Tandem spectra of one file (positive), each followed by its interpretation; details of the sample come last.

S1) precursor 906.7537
906.752 100% C58H100NO6+ (precursor)
900.722 1%
889.726 7% C58H97O6+ loss of NH3
888.812 1%
824.682 12%
647.504 3% C43H67O4+
635.495 1%
621.487 2% C41H65O4+
611.500 1%
609.486 4% C40H65O4+
587.504 3% C38H67O4+
585.484 4%
561.489 17% C36H65O4+
559.474 1% C36H63O4+
Interpretation: [M+NH4]+ of TG 55:8, C58H96O6 (rule-based lipid annotation). Only the total of carbons and double bonds is known. RT = 591 s

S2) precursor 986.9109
986.909 100% C63H120NO6+ (precursor)
969.877 3%
715.662 1% C47H87O4+
713.645 4% C47H85O4+
691.657 3% C45H87O4+
689.643 14% C45H85O4+
687.628 16% C45H83O4+
685.615 3% C45H81O4+
663.628 2% C43H83O4+
603.530 2%
601.517 13% C39H69O4+
577.519 1%
575.502 2% C37H67O4+
573.484 2%
Interpretation: Ion formula C63H120NO6+; adduct and structure open. Likely class: Glycerolipids. Confidence 1.00. RT = 679 s

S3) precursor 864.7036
864.715 100% C55H94NO6+ (precursor)
847.710 9% C55H93NO5+•
647.503 3% C43H67O4+
623.499 2%
597.487 2% C39H65O4+
591.496 28% C37H67O5+
577.515 6%
569.458 2% C37H61O4+
567.438 4%
565.483 11% C35H65O5+
551.501 13%
545.454 5%
543.441 4% C35H59O4+
519.438 14%
Interpretation: Ion formula C55H94NO6+; adduct and structure open. Likely class: Glycerolipids. Confidence 0.99. RT = 567 s

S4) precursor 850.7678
850.766 100% C56H100NO4+ (precursor)
833.737 4% C56H97O4+ loss of NH3
605.530 5% C42H69O2+
604.528 6% C38H70NO4+
579.514 5% C40H67O2+
578.509 8% C40H66O2+•
577.504 10% C36H67NO4+•
576.498 7% C36H66NO4+
575.494 5% C36H65NO4+•
553.498 6% C38H65O2+
552.497 10% C34H66NO4+
551.489 12%
550.484 10% C34H64NO4+
549.479 7% C34H63NO4+•
Interpretation: Formula only (level 4): ion C56H100NO4+; adduct uncertain. RT = 604 s

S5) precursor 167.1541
167.155 100% C10H19N2+ (precursor)
125.107 82% C7H13N2+ loss of C3H6
110.097 5% C7H12N+ loss of C3H7N
108.082 78%
93.056 8%
84.081 9% C5H10N+ loss of C5H9N
83.061 9% C4H7N2+ loss of C6H12
80.049 5% C5H6N+ loss of C5H13N
68.052 6%
Interpretation: Ion formula C10H19N2+; adduct and structure open. Confidence 0.91. RT = 1115 s

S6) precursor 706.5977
706.594 100% C43H80NO6+ (precursor)
689.555 3%
671.559 8% C43H75O5+ loss of H2O + NH3
601.514 5%
573.483 6%
547.474 5% C35H63O4+ loss of C8H17NO2
461.367 3%
433.329 6%
411.346 8% C25H47O4+
409.333 9% C25H45O4+
407.313 5%
385.345 16%
339.289 3% C21H39O3+
333.281 5%
Interpretation: Level 3: TG 40:3 | C43H76O6 | [M+NH4]+. RT = 514 s

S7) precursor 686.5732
686.570 100% C43H76NO5+ (precursor)
669.544 68% C43H73O5+ loss of NH3
651.532 25% C43H71O4+ loss of H2O + NH3
571.404 3%
531.394 3%
389.303 25% C25H41O3+
387.287 7%
339.292 6%
337.273 35% C21H37O3+
315.265 10%
297.262 4%
217.199 5%
171.112 4%
Interpretation: diacylglycerol; DG 18:2_22:4; C43H72O5; [M+NH4]+. Double-bond positions are not determined. RT = 453 s

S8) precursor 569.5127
569.512 4% C35H69O5+ (precursor)
551.505 100% C35H67O4+ loss of H2O
313.275 40% C19H37O3+
239.235 3%
Interpretation: Ion formula probably C35H69O5+. RT = 470 s

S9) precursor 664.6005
647.570 16%
646.651 10%
629.531 8%
369.351 100% C27H45+
367.336 12% C27H43+
264.266 4%
147.117 3%
Interpretation: [M+NH4]+ of CE 18:3, C45H74O2 (rule-based lipid annotation). RT = 547 s

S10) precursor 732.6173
732.607 100% C45H82NO6+ (precursor)
715.585 7% C45H79O6+ loss of NH3
697.572 2%
599.500 11%
573.488 4% C37H65O4+ loss of C8H17NO2
545.462 1%
487.380 1% C31H51O4+
461.357 1%
437.363 8% C27H49O4+
435.346 17% C27H47O4+
433.329 7%
359.295 1% C24H39O2+
261.223 1% C18H29O+
184.072 4%
Interpretation: Ion C45H82NO6+, likely [M+NH4]+ of C45H78O6; structure open. Likely class: Glycerolipids. Confidence 0.95. RT = 518 s

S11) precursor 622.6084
622.616 45% C40H80NO3+ (precursor)
605.604 11%
605.580 6%
604.601 100% C40H78NO2+ loss of H2O
574.588 15%
264.270 65% C18H34N+
252.267 5%
236.230 4%
Interpretation: Ion C40H80NO3+, likely [M+H]+ of C40H79NO3; structure open. Likely class: Sphingolipids. Confidence 0.97. RT = 471 s

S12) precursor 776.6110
733.518 16%
635.596 3%
635.543 7%
385.274 5% C25H37O3+
186.077 13%
185.077 21%
184.073 100% C5H15NO4P+
Interpretation: Fragments are those of a phosphatidylcholine. Mass fits PC 35:0, C43H86NO8P, as [M+H]+. RT = 446 s

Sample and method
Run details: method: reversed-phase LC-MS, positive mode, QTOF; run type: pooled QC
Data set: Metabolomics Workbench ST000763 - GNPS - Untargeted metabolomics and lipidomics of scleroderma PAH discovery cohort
